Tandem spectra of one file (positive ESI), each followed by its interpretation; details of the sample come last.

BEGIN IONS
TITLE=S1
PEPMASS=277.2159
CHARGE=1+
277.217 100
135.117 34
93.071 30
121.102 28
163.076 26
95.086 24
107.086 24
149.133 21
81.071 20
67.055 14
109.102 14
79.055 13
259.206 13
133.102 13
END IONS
Ion formula C18H29O2+; adduct and structure open. Eluted at 731 s.
Annotated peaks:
  m/z 67.055 C5H7+
  m/z 79.055 C6H7+ (loss of C12H22O2)
  m/z 81.071 C6H9+ (loss of C12H20O2)
  m/z 93.071 C7H9+ (loss of C11H20O2)
  m/z 95.086 C7H11+ (loss of C11H18O2)
  m/z 107.086 C8H11+ (loss of C10H18O2)
  m/z 109.102 C8H13+ (loss of C10H16O2)
  m/z 121.102 C9H13+ (loss of C9H16O2)
  m/z 133.102 C10H13+ (loss of C8H16O2)
  m/z 135.117 C10H15+ (loss of C8H14O2)
  m/z 149.133 C11H17+ (loss of C7H12O2)
  m/z 163.076 C10H11O2+ (loss of C8H18)
  m/z 259.206 C18H27O+ (loss of H2O)
  m/z 277.217 precursor

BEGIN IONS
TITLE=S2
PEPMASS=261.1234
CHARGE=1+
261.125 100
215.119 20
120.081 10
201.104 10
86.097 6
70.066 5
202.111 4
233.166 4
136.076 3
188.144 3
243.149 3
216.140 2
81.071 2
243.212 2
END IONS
Likely formula C14H16N2O3 ([M+H]+, ion C14H17N2O3+). Eluted at 732 s.
Annotated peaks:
  m/z 70.066 C4H8N+ (loss of C10H9NO3)
  m/z 81.071 C6H9+ (loss of C8H8N2O3)
  m/z 86.097 C5H12N+ (loss of C9H5NO3)
  m/z 120.081 C8H10N+ (loss of C6H7NO3)
  m/z 136.076 C8H10NO+ (loss of C6H7NO2)
  m/z 201.104 C12H13N2O+ (loss of C2H4O2)
  m/z 202.111 C12H14N2O+•
  m/z 215.119 C13H15N2O+ (loss of CH2O2)
  m/z 261.125 precursor

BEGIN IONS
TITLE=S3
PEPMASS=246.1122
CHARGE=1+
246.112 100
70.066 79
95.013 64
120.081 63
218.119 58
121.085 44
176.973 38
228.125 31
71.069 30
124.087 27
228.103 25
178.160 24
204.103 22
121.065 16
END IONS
Ion formula C14H16NO3+; adduct and structure open. Eluted at 736 s.
Annotated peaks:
  m/z 70.066 C4H8N+ (loss of C10H8O3)
  m/z 95.013 C5H3O2+ (loss of C9H13NO)
  m/z 120.081 C8H10N+ (loss of C6H6O3)
  m/z 121.065 C8H9O+ (loss of C6H7NO2)
  m/z 204.103 C12H14NO2+ (loss of C2H2O)
  m/z 218.119 C13H16NO2+ (loss of CO)
  m/z 228.103 C14H14NO2+ (loss of H2O)
  m/z 246.112 precursor

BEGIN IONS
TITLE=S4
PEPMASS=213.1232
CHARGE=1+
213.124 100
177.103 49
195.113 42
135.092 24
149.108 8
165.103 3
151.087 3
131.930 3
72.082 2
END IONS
Likely formula C10H16N2O3 ([M+H]+, ion C10H17N2O3+). Likely class: Diazines. Eluted at 737 s.
Possible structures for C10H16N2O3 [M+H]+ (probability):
  Cc1cnc(C)c(CC(O)C(O)CO)n1 (in silico) 0.08
  4-(5,6-dimethylpyrazin-2-yl)butane-1,2,3-triol, Cc1ncc(CC(O)C(O)CO)nc1C 0.07
  Cc1cnc(CC(O)C(O)CO)c(C)n1 (in silico) 0.04
  none of these 0.81
Annotated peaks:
  m/z 72.082 C4H10N+ (loss of C6H7NO3)
  m/z 135.092 C8H11N2+ (loss of C2H6O3)
  m/z 149.108 C9H13N2+ (loss of CH2O2 + H2O)
  m/z 151.087 C8H11N2O+ (loss of C2H6O2)
  m/z 165.103 C9H13N2O+ (loss of CH4O2)
  m/z 177.103 C10H13N2O+ (loss of 2 H2O)
  m/z 195.113 C10H15N2O2+ (loss of H2O)
  m/z 213.124 precursor

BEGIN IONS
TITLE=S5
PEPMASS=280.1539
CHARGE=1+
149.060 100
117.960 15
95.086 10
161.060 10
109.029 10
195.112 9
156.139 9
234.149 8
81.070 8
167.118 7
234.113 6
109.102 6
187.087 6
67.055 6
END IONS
Ion formula C15H22NO4+; adduct and structure open. Eluted at 747 s.
Annotated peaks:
  m/z 67.055 C5H7+
  m/z 81.070 C6H9+ (loss of C9H13NO4)
  m/z 95.086 C7H11+ (loss of C8H11NO4)
  m/z 109.029 C6H5O2+ (loss of C9H17NO2)
  m/z 109.102 C8H13+ (loss of C7H9NO4)
  m/z 149.060 C9H9O2+ (loss of C6H13NO2)
  m/z 156.139 C9H18NO+ (loss of C6H4O3)
  m/z 161.060 C10H9O2+ (loss of C5H13NO2)
  m/z 234.113 C13H16NO3+ (loss of C2H6O)

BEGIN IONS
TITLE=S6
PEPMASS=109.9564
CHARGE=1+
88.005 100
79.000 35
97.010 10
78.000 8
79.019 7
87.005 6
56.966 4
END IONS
No confident match or formula. Eluted at 750 s.

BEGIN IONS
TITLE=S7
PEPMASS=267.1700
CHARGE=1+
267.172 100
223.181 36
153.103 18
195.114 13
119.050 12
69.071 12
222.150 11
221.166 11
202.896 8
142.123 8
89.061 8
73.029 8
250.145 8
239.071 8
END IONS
Ion formula C14H23N2O3+; adduct and structure open. Eluted at 751 s.
Annotated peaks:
  m/z 69.071 C5H9+ (loss of C9H14N2O3)
  m/z 73.029 C3H5O2+ (loss of C11H18N2O)
  m/z 119.050 C8H7O+ (loss of C6H16N2O2)
  m/z 142.123 C8H16NO+ (loss of C6H7NO2)
  m/z 153.103 C8H13N2O+ (loss of C6H10O2)
  m/z 195.114 C10H15N2O2+ (loss of C4H8O)
  m/z 221.166 C13H21N2O+ (loss of CH2O2)
  m/z 222.150 C13H20NO2+ (loss of CH3NO)
  m/z 223.181 C13H23N2O+ (loss of CO2)
  m/z 250.145 C14H20NO3+ (loss of NH3)
  m/z 267.172 precursor

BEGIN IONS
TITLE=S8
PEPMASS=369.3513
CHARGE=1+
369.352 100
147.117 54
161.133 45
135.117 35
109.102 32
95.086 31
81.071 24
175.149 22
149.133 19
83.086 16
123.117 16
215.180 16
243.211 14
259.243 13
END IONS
Ion formula C27H45+; adduct and structure open. Eluted at 752 s.
Annotated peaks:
  m/z 81.071 C6H9+
  m/z 83.086 C6H11+
  m/z 95.086 C7H11+
  m/z 109.102 C8H13+
  m/z 123.117 C9H15+
  m/z 135.117 C10H15+
  m/z 147.117 C11H15+
  m/z 149.133 C11H17+
  m/z 161.133 C12H17+
  m/z 175.149 C13H19+ (loss of C14H26)
  m/z 215.180 C16H23+ (loss of C11H22)
  m/z 243.211 C18H27+ (loss of C9H18)
  m/z 259.243 C19H31+ (loss of C8H14)
  m/z 369.352 precursor

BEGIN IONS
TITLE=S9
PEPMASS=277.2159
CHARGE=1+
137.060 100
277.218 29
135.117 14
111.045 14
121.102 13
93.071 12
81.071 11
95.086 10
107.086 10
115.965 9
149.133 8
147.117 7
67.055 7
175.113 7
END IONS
Ion formula C18H29O2+; adduct and structure open. Likely class: Fatty Acyls. Eluted at 754 s.
Annotated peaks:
  m/z 67.055 C5H7+
  m/z 81.071 C6H9+ (loss of C12H20O2)
  m/z 93.071 C7H9+ (loss of C11H20O2)
  m/z 95.086 C7H11+ (loss of C11H18O2)
  m/z 107.086 C8H11+ (loss of C10H18O2)
  m/z 111.045 C6H7O2+ (loss of C12H22)
  m/z 121.102 C9H13+ (loss of C9H16O2)
  m/z 135.117 C10H15+ (loss of C8H14O2)
  m/z 137.060 C8H9O2+ (loss of C10H20)
  m/z 147.117 C11H15+ (loss of C7H14O2)
  m/z 149.133 C11H17+ (loss of C7H12O2)
  m/z 175.113 C12H15O+ (loss of C6H14O)
  m/z 277.218 precursor

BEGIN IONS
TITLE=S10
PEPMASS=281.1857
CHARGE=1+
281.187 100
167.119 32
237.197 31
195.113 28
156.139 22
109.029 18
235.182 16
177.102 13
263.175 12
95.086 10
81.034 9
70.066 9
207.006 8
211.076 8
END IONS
Ion formula C15H25N2O3+; adduct and structure open. Eluted at 757 s.
Annotated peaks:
  m/z 70.066 C4H8N+
  m/z 81.034 C5H5O+
  m/z 95.086 C7H11+ (loss of C8H14N2O3)
  m/z 109.029 C6H5O2+ (loss of C9H20N2O)
  m/z 156.139 C9H18NO+ (loss of C6H7NO2)
  m/z 167.119 C9H15N2O+ (loss of C6H10O2)
  m/z 195.113 C10H15N2O2+ (loss of C5H10O)
  m/z 235.182 C14H23N2O+ (loss of CH2O2)
  m/z 237.197 C14H25N2O+ (loss of CO2)
  m/z 281.187 precursor

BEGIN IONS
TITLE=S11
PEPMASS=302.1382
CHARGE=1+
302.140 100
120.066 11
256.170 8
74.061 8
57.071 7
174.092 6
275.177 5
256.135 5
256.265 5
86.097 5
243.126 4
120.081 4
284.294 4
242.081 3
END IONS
Ion formula C17H20NO4+; adduct and structure open. Eluted at 757 s.
Annotated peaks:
  m/z 57.071 C4H9+
  m/z 74.061 C3H8NO+
  m/z 86.097 C5H12N+
  m/z 120.066 C4H10NO3+ (loss of C13H10O)
  m/z 120.081 C8H10N+ (loss of C9H10O4)
  m/z 174.092 C11H12NO+ (loss of C6H8O3)
  m/z 243.126 C15H17NO2+•
  m/z 256.135 C16H18NO2+ (loss of CH2O2)
  m/z 302.140 precursor

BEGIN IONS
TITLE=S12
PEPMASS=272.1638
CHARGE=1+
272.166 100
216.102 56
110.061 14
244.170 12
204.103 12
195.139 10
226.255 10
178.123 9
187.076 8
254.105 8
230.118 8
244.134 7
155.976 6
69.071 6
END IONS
Ion formula C17H22NO2+; adduct and structure open. Eluted at 758 s.
Annotated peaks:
  m/z 69.071 C5H9+
  m/z 110.061 C6H8NO+ (loss of C11H14O)
  m/z 178.123 C11H16NO+ (loss of C6H6O)
  m/z 187.076 C12H11O2+ (loss of C5H11N)
  m/z 195.139 C12H19O2+ (loss of C5H3N)
  m/z 204.103 C12H14NO2+ (loss of C5H8)
  m/z 216.102 C13H14NO2+ (loss of C4H8)
  m/z 230.118 C14H16NO2+ (loss of C3H6)
  m/z 244.134 C15H18NO2+ (loss of C2H4)
  m/z 244.170 C16H22NO+ (loss of CO)
  m/z 272.166 precursor

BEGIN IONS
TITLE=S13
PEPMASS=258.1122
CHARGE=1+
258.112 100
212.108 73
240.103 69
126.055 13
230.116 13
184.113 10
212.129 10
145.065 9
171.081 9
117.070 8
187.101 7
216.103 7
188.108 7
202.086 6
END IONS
Ion formula C15H16NO3+; adduct and structure open. Eluted at 759 s.
Annotated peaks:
  m/z 117.070 C9H9+ (loss of C6H7NO3)
  m/z 126.055 C6H8NO2+ (loss of C9H8O)
  m/z 145.065 C10H9O+ (loss of C5H7NO2)
  m/z 171.081 C12H11O+ (loss of C3H5NO2)
  m/z 184.113 C13H14N+ (loss of C2H2O3)
  m/z 188.108 C12H14NO+ (loss of C3H2O2)
  m/z 212.108 C14H14NO+ (loss of CH2O2)
  m/z 216.103 C13H14NO2+ (loss of C2H2O)
  m/z 240.103 C15H14NO2+ (loss of H2O)
  m/z 258.112 precursor

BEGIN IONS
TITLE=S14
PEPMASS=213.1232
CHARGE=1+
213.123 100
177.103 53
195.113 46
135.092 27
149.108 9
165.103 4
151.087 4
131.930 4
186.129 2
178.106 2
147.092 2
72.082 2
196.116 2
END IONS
Likely formula C10H16N2O3 ([M+H]+, ion C10H17N2O3+). Eluted at 760 s.
Possible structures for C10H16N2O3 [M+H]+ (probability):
  Cc1cnc(C)c(CC(O)C(O)CO)n1 (in silico) 0.08
  4-(5,6-dimethylpyrazin-2-yl)butane-1,2,3-triol, Cc1ncc(CC(O)C(O)CO)nc1C 0.07
  Cc1cnc(CC(O)C(O)CO)c(C)n1 (in silico) 0.04
  none of these 0.81
Annotated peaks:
  m/z 72.082 C4H10N+ (loss of C6H7NO3)
  m/z 135.092 C8H11N2+ (loss of C2H6O3)
  m/z 147.092 C9H11N2+ (loss of CH6O3)
  m/z 149.108 C9H13N2+ (loss of CH2O2 + H2O)
  m/z 151.087 C8H11N2O+ (loss of C2H6O2)
  m/z 165.103 C9H13N2O+ (loss of CH4O2)
  m/z 177.103 C10H13N2O+ (loss of 2 H2O)
  m/z 195.113 C10H15N2O2+ (loss of H2O)
  m/z 213.123 precursor

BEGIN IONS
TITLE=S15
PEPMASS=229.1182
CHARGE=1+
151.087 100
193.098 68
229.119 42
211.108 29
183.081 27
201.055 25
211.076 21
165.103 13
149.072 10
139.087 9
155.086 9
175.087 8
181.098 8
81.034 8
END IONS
Likely formula C10H16N2O4 ([M+H]+, ion C10H17N2O4+). Eluted at 760 s.
Annotated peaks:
  m/z 81.034 C5H5O+ (loss of C5H12N2O3)
  m/z 139.087 C7H11N2O+ (loss of C3H6O3)
  m/z 149.072 C8H9N2O+ (loss of C2H8O3)
  m/z 151.087 C8H11N2O+ (loss of C2H6O3)
  m/z 165.103 C9H13N2O+ (loss of CH2O2 + H2O)
  m/z 175.087 C10H11N2O+ (loss of 3 H2O)
  m/z 181.098 C9H13N2O2+ (loss of CH4O2)
  m/z 193.098 C10H13N2O2+ (loss of 2 H2O)
  m/z 211.108 C10H15N2O3+ (loss of H2O)
  m/z 229.119 precursor

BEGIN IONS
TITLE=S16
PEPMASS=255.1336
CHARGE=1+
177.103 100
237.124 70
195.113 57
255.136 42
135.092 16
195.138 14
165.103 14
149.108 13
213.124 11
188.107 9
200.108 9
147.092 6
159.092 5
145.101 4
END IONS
Likely formula C12H18N2O4 ([M+H]+, ion C12H19N2O4+). Eluted at 762 s.
Annotated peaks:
  m/z 135.092 C8H11N2+ (loss of C4H8O4)
  m/z 145.101 C11H13+ (loss of CH6N2O4)
  m/z 147.092 C9H11N2+ (loss of C3H8O4)
  m/z 149.108 C9H13N2+ (loss of C3H6O4)
  m/z 159.092 C10H11N2+ (loss of C2H8O4)
  m/z 165.103 C9H13N2O+ (loss of C3H6O3)
  m/z 177.103 C10H13N2O+ (loss of C2H6O3)
  m/z 195.113 C10H15N2O2+ (loss of C2H4O2)
  m/z 213.124 C10H17N2O3+ (loss of C2H2O)
  m/z 237.124 C12H17N2O3+ (loss of H2O)
  m/z 255.136 precursor

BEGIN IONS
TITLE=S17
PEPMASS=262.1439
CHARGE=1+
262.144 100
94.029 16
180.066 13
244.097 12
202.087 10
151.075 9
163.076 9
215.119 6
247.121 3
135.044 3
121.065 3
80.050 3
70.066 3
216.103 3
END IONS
Ion formula C15H20NO3+; adduct and structure open. Eluted at 765 s.
Annotated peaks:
  m/z 70.066 C4H8N+ (loss of C11H12O3)
  m/z 80.050 C5H6N+ (loss of C10H14O3)
  m/z 94.029 C5H4NO+ (loss of C10H16O2)
  m/z 121.065 C8H9O+ (loss of C7H11NO2)
  m/z 135.044 C8H7O2+ (loss of C7H13NO)
  m/z 151.075 C9H11O2+ (loss of C6H9NO)
  m/z 163.076 C10H11O2+ (loss of C5H9NO)
  m/z 180.066 C9H10NO3+ (loss of C6H10)
  m/z 202.087 C12H12NO2+ (loss of C3H8O)
  m/z 216.103 C13H14NO2+ (loss of C2H6O)
  m/z 247.121 C14H17NO3+•
  m/z 262.144 precursor

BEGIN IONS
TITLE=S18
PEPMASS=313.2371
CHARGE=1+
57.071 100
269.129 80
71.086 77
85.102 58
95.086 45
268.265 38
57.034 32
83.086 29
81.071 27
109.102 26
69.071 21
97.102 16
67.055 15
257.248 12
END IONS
Ion formula C18H33O4+; adduct and structure open. Eluted at 766 s.
Annotated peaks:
  m/z 57.034 C3H5O+
  m/z 57.071 C4H9+
  m/z 67.055 C5H7+
  m/z 69.071 C5H9+
  m/z 71.086 C5H11+
  m/z 81.071 C6H9+
  m/z 83.086 C6H11+
  m/z 85.102 C6H13+
  m/z 95.086 C7H11+
  m/z 97.102 C7H13+
  m/z 109.102 C8H13+
  m/z 257.248 C16H33O2+ (loss of C2O2)

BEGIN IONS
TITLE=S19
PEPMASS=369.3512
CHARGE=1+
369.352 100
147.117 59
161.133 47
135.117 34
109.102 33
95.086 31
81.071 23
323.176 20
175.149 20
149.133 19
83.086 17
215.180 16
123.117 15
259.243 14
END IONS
Ion formula C27H45+; adduct and structure open. Eluted at 775 s.
Annotated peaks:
  m/z 81.071 C6H9+
  m/z 83.086 C6H11+
  m/z 95.086 C7H11+
  m/z 109.102 C8H13+
  m/z 123.117 C9H15+
  m/z 135.117 C10H15+
  m/z 147.117 C11H15+
  m/z 149.133 C11H17+
  m/z 161.133 C12H17+
  m/z 175.149 C13H19+ (loss of C14H26)
  m/z 215.180 C16H23+ (loss of C11H22)
  m/z 259.243 C19H31+ (loss of C8H14)
  m/z 369.352 precursor

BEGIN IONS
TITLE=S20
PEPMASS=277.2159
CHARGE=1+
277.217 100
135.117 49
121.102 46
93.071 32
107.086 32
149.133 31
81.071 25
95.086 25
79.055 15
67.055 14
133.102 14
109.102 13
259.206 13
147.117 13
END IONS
Ion formula C18H29O2+; adduct and structure open. Eluted at 777 s.
Annotated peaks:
  m/z 67.055 C5H7+
  m/z 79.055 C6H7+ (loss of C12H22O2)
  m/z 81.071 C6H9+ (loss of C12H20O2)
  m/z 93.071 C7H9+ (loss of C11H20O2)
  m/z 95.086 C7H11+ (loss of C11H18O2)
  m/z 107.086 C8H11+ (loss of C10H18O2)
  m/z 109.102 C8H13+ (loss of C10H16O2)
  m/z 121.102 C9H13+ (loss of C9H16O2)
  m/z 133.102 C10H13+ (loss of C8H16O2)
  m/z 135.117 C10H15+ (loss of C8H14O2)
  m/z 147.117 C11H15+ (loss of C7H14O2)
  m/z 149.133 C11H17+ (loss of C7H12O2)
  m/z 259.206 C18H27O+ (loss of H2O)
  m/z 277.217 precursor

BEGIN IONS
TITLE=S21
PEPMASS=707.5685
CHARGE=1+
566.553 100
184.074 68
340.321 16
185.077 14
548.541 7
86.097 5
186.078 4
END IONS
Ion formula C38H80N2O7P+; adduct and structure open. Eluted at 782 s.
Annotated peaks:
  m/z 86.097 C5H12N+
  m/z 184.074 C5H15NO4P+
  m/z 548.541 C36H70NO2+ (loss of C2H10NO5P)
  m/z 566.553 C36H72NO3+ (loss of C2H8NO4P)

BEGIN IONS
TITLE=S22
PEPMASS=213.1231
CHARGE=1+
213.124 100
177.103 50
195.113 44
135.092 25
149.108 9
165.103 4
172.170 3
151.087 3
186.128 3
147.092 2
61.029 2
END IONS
Ion formula C10H17N2O3+; adduct and structure open. Eluted at 783 s.
Annotated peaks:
  m/z 61.029 C2H5O2+ (loss of C8H12N2O)
  m/z 135.092 C8H11N2+ (loss of C2H6O3)
  m/z 147.092 C9H11N2+ (loss of CH6O3)
  m/z 149.108 C9H13N2+ (loss of CH2O2 + H2O)
  m/z 151.087 C8H11N2O+ (loss of C2H6O2)
  m/z 165.103 C9H13N2O+ (loss of CH4O2)
  m/z 177.103 C10H13N2O+ (loss of 2 H2O)
  m/z 195.113 C10H15N2O2+ (loss of H2O)
  m/z 213.124 precursor

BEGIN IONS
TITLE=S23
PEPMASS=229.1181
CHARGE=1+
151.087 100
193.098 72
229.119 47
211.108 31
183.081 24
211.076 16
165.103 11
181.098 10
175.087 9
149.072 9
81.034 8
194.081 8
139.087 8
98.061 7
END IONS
Likely formula C10H16N2O4 ([M+H]+, ion C10H17N2O4+). Likely class: Diazines. Eluted at 783 s.
Annotated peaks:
  m/z 81.034 C5H5O+ (loss of C5H12N2O3)
  m/z 98.061 C5H8NO+ (loss of C5H9NO3)
  m/z 139.087 C7H11N2O+ (loss of C3H6O3)
  m/z 149.072 C8H9N2O+ (loss of C2H8O3)
  m/z 151.087 C8H11N2O+ (loss of C2H6O3)
  m/z 165.103 C9H13N2O+ (loss of CH2O2 + H2O)
  m/z 175.087 C10H11N2O+ (loss of 3 H2O)
  m/z 181.098 C9H13N2O2+ (loss of CH4O2)
  m/z 193.098 C10H13N2O2+ (loss of 2 H2O)
  m/z 194.081 C10H12NO3+ (loss of H2O + NH3)
  m/z 211.108 C10H15N2O3+ (loss of H2O)
  m/z 229.119 precursor

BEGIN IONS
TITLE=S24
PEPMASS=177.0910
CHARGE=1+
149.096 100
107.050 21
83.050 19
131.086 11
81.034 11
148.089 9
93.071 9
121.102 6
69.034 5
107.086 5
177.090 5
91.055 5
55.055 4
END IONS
Ion formula C11H13O2+; adduct and structure open. Eluted at 785 s.
Annotated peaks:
  m/z 55.055 C4H7+ (loss of C7H6O2)
  m/z 69.034 C4H5O+ (loss of C7H8O)
  m/z 81.034 C5H5O+ (loss of C6H8O)
  m/z 83.050 C5H7O+ (loss of C6H6O)
  m/z 91.055 C7H7+ (loss of C4H6O2)
  m/z 93.071 C7H9+ (loss of C4H4O2)
  m/z 107.050 C7H7O+ (loss of C4H6O)
  m/z 107.086 C8H11+ (loss of C3H2O2)
  m/z 121.102 C9H13+ (loss of C2O2)
  m/z 131.086 C10H11+ (loss of CH2O2)
  m/z 149.096 C10H13O+ (loss of CO)
  m/z 177.090 precursor

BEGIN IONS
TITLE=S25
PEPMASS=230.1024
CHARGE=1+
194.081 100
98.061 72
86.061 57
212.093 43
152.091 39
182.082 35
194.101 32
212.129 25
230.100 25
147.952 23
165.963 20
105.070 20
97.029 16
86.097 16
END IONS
Ion formula C10H16NO5+; adduct and structure open. Eluted at 785 s.
Annotated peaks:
  m/z 86.061 C4H8NO+ (loss of C6H8O4)
  m/z 86.097 C5H12N+ (loss of C5H4O5)
  m/z 97.029 C5H5O2+ (loss of C5H11NO3)
  m/z 98.061 C5H8NO+ (loss of C5H8O4)
  m/z 105.070 C8H9+ (loss of C2H7NO5)
  m/z 182.082 C9H12NO3+ (loss of CH4O2)
  m/z 194.081 C10H12NO3+ (loss of 2 H2O)
  m/z 212.093 C10H14NO4+ (loss of H2O)

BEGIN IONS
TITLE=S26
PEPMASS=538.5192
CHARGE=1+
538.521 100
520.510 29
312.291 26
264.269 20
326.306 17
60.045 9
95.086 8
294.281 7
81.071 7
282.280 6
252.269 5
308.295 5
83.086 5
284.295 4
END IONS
Level 3: Cer 18:1;O2/16:0 | C34H67NO3 | [M+H]+. Double-bond positions are not determined. Eluted at 788 s.
Annotated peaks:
  m/z 60.045 C2H6NO+
  m/z 81.071 C6H9+
  m/z 83.086 C6H11+
  m/z 95.086 C7H11+
  m/z 252.269 C17H34N+
  m/z 264.269 C18H34N+
  m/z 282.280 C18H36NO+
  m/z 284.295 C18H38NO+
  m/z 294.281 C19H36NO+
  m/z 308.295 C20H38NO+
  m/z 312.291 C19H38NO2+
  m/z 326.306 C20H40NO2+
  m/z 520.510 C34H66NO2+ (loss of H2O)
  m/z 538.521 precursor

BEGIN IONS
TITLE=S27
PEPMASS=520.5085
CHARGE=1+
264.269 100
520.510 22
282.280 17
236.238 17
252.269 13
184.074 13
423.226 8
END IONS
Ion formula C34H66NO2+; adduct and structure open. Likely class: Sphingolipids. Eluted at 791 s.
Annotated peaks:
  m/z 236.238 C16H30N+
  m/z 252.269 C17H34N+
  m/z 264.269 C18H34N+
  m/z 282.280 C18H36NO+
  m/z 520.510 precursor

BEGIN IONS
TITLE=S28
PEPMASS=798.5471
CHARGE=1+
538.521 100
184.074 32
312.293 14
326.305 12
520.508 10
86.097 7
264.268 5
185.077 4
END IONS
Likely formula C40H80NO12P ([M+H]+, ion C40H81NO12P+). Eluted at 792 s.
Annotated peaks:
  m/z 86.097 C5H12N+
  m/z 184.074 C5H15NO4P+
  m/z 538.521 C34H68NO3+

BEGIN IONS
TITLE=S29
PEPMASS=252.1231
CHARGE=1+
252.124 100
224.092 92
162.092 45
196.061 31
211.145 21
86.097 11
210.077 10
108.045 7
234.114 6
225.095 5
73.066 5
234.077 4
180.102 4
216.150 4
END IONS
Ion formula C13H18NO4+; adduct and structure open. Eluted at 794 s.
Annotated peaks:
  m/z 73.066 C4H9O+ (loss of C9H9NO3)
  m/z 86.097 C5H12N+ (loss of C8H6O4)
  m/z 108.045 C6H6NO+ (loss of C7H12O3)
  m/z 162.092 C10H12NO+ (loss of C3H6O3)
  m/z 180.102 C10H14NO2+ (loss of C3H4O2)
  m/z 196.061 C9H10NO4+ (loss of C4H8)
  m/z 210.077 C10H12NO4+ (loss of C3H6)
  m/z 224.092 C11H14NO4+ (loss of C2H4)
  m/z 234.114 C13H16NO3+ (loss of H2O)
  m/z 252.124 precursor

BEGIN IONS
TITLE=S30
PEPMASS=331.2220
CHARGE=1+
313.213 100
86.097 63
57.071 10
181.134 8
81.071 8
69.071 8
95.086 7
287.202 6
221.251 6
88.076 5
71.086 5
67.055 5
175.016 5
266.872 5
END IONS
C16H31N2O5+ fits the precursor and fragments; [M+H]+ of C16H30N2O5. Structure not assigned. Eluted at 796 s.
Annotated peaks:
  m/z 57.071 C4H9+
  m/z 67.055 C5H7+
  m/z 69.071 C5H9+
  m/z 71.086 C5H11+
  m/z 81.071 C6H9+
  m/z 86.097 C5H12N+
  m/z 88.076 C4H10NO+
  m/z 95.086 C7H11+
  m/z 181.134 C10H17N2O+ (loss of C6H14O4)
  m/z 313.213 C16H29N2O4+ (loss of H2O)

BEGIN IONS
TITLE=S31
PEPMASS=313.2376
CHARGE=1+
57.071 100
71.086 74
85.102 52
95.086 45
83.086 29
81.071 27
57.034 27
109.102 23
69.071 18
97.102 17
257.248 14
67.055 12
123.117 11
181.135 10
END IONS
Ion formula C18H33O4+; adduct and structure open. Eluted at 797 s.
Annotated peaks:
  m/z 57.034 C3H5O+
  m/z 57.071 C4H9+
  m/z 67.055 C5H7+
  m/z 69.071 C5H9+
  m/z 71.086 C5H11+
  m/z 81.071 C6H9+
  m/z 83.086 C6H11+
  m/z 85.102 C6H13+
  m/z 95.086 C7H11+
  m/z 97.102 C7H13+
  m/z 109.102 C8H13+
  m/z 123.117 C9H15+ (loss of C9H18O4)
  m/z 257.248 C16H33O2+ (loss of C2O2)

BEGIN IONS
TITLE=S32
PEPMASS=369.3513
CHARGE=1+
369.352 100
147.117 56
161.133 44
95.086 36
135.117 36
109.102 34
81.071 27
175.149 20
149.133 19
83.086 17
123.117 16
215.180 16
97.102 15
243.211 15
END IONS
Ion formula C27H45+; adduct and structure open. Eluted at 798 s.
Annotated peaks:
  m/z 81.071 C6H9+
  m/z 83.086 C6H11+
  m/z 95.086 C7H11+
  m/z 97.102 C7H13+
  m/z 109.102 C8H13+
  m/z 123.117 C9H15+
  m/z 135.117 C10H15+
  m/z 147.117 C11H15+
  m/z 149.133 C11H17+
  m/z 161.133 C12H17+
  m/z 175.149 C13H19+ (loss of C14H26)
  m/z 215.180 C16H23+ (loss of C11H22)
  m/z 243.211 C18H27+ (loss of C9H18)
  m/z 369.352 precursor

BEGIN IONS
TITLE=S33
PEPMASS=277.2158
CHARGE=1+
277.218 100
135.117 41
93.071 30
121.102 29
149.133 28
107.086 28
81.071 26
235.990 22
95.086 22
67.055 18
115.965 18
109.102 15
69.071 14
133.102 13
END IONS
Ion formula C18H29O2+; adduct and structure open. Eluted at 800 s.
Annotated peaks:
  m/z 67.055 C5H7+
  m/z 69.071 C5H9+
  m/z 81.071 C6H9+ (loss of C12H20O2)
  m/z 93.071 C7H9+ (loss of C11H20O2)
  m/z 95.086 C7H11+ (loss of C11H18O2)
  m/z 107.086 C8H11+ (loss of C10H18O2)
  m/z 109.102 C8H13+ (loss of C10H16O2)
  m/z 121.102 C9H13+ (loss of C9H16O2)
  m/z 133.102 C10H13+ (loss of C8H16O2)
  m/z 135.117 C10H15+ (loss of C8H14O2)
  m/z 149.133 C11H17+ (loss of C7H12O2)
  m/z 277.218 precursor

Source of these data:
Source given for the study: cereal vinegar sediment (food)
Instrument: Q Exactive HF-X
Extract: 80% methanol
Material: cereal vinegar sediment
Method: positive mode, HSS T3, Q Exactive HF-X
Dataset: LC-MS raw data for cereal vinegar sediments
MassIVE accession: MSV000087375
